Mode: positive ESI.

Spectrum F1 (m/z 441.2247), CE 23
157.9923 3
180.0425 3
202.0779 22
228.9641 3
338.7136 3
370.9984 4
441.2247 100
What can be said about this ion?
No annotation. RT 1430 s.

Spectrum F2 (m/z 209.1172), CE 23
108.1041 2
135.0804 77 C9H11O+ loss of C3H6O2
192.1559 3
209.1172 100 C12H17O3+ (precursor)
Annotation?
Ion formula C12H17O3+; adduct and structure open. (p = 0.98). RT 1435 s.

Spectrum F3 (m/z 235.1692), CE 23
52.9819 1
105.8974 1
135.0799 1 C9H11O+ loss of C6H12O
179.1068 2 C11H15O2+ loss of C4H8
235.1691 100 C15H23O2+ (precursor)
Which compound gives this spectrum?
Ion formula C15H23O2+; adduct and structure open. (p = 0.98). RT 1437 s.

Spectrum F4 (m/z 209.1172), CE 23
66.9570 3
135.0805 83 C9H11O+ loss of C3H6O2
202.0778 15
209.1172 100 C12H17O3+ (precursor)
What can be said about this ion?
Ion formula C12H17O3+; adduct and structure open. (p = 0.91). RT 1445 s.
Candidates for C12H16O3 [M+H]+, with the chance of each: ethyl 2-(4-methoxyphenyl)propanoate, CCOC(=O)C(C)c1ccc(OC)cc1, p=0.12; other, p=0.88

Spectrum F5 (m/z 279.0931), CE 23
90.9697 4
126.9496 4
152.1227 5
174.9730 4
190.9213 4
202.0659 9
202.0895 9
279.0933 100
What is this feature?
Unknown. RT 1458 s.

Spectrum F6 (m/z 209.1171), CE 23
135.0805 71 C9H11O+ loss of C3H6O2
202.0779 13
204.9554 2
209.1173 100 C12H17O3+ (precursor)
What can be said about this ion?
Ion formula C12H17O3+; adduct and structure open. (p = 0.93). RT 1477 s.
Candidates for C12H16O3 [M+H]+, with the chance of each: ethyl 2-(4-methoxyphenyl)propanoate, CCOC(=O)C(C)c1ccc(OC)cc1, p=0.12; other, p=0.88

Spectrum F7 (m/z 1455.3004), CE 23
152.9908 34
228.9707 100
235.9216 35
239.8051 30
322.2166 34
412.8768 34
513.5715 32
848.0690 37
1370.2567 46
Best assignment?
No confident match or formula. RT 1483 s.

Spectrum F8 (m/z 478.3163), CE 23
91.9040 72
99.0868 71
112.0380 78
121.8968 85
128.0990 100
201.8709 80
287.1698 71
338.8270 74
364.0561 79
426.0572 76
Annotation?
Unassigned. RT 1489 s.

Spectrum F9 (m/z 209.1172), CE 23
115.0074 2
135.0804 70 C9H11O+ loss of C3H6O2
182.0993 3
202.7878 3
209.1171 100 C12H17O3+ (precursor)
Best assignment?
Ion formula C12H17O3+; adduct and structure open. (p = 0.91). RT 1499 s.
Candidates for C12H16O3 [M+H]+, with the chance of each: ethyl 2-(4-methoxyphenyl)propanoate, CCOC(=O)C(C)c1ccc(OC)cc1, p=0.10; other, p=0.90

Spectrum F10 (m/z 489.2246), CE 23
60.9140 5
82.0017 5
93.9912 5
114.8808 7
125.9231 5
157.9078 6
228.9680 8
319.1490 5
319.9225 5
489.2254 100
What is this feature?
No annotation. RT 1500 s.

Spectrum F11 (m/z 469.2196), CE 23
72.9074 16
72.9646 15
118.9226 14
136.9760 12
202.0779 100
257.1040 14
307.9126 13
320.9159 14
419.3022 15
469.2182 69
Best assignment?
Unassigned. RT 1508 s.

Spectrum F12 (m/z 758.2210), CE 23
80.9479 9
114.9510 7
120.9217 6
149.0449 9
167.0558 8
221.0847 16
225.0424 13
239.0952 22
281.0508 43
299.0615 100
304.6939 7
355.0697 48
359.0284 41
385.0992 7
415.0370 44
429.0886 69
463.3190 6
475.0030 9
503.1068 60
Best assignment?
Not annotated. RT 1512 s.

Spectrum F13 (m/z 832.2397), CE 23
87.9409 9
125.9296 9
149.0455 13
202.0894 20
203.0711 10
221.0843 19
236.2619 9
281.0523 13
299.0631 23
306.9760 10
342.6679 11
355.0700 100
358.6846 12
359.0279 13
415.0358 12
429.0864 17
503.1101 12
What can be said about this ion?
Unassigned. RT 1513 s.

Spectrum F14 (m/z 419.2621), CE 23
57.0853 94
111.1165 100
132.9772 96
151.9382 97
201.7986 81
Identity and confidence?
Not annotated. RT 1520 s.

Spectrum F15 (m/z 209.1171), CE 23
64.9747 3
135.0804 81 C9H11O+ loss of C3H6O2
209.1172 100 C12H17O3+ (precursor)
Identity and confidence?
Ion formula C12H17O3+; adduct and structure open. (p = 0.98). RT 1520 s.

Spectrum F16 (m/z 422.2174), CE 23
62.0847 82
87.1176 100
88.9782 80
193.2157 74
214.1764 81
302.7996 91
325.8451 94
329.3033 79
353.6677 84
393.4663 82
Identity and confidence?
No annotation. RT 1520 s.

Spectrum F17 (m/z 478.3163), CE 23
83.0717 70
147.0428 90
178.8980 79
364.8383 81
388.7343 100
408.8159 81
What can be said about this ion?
Not annotated. RT 1521 s.

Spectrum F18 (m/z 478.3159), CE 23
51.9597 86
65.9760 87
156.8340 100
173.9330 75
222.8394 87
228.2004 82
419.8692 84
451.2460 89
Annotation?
No confident match or formula. RT 1542 s.

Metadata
Organism: Homo sapiens
MS platform: Thermo Orbitrap Exploris 240
Study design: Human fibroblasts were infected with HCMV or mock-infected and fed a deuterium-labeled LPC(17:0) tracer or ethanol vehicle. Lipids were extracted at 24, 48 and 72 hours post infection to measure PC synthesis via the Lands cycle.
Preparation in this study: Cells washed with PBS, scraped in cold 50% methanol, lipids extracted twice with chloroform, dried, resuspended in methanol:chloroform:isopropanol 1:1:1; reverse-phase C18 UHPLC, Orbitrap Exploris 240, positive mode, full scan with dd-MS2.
Time: 48 hours post infection
Strain: HFF-hTERT fibroblasts
Treatment: HCMV infection (TB40/E-GFP)
Material: cultured fibroblast cells
Data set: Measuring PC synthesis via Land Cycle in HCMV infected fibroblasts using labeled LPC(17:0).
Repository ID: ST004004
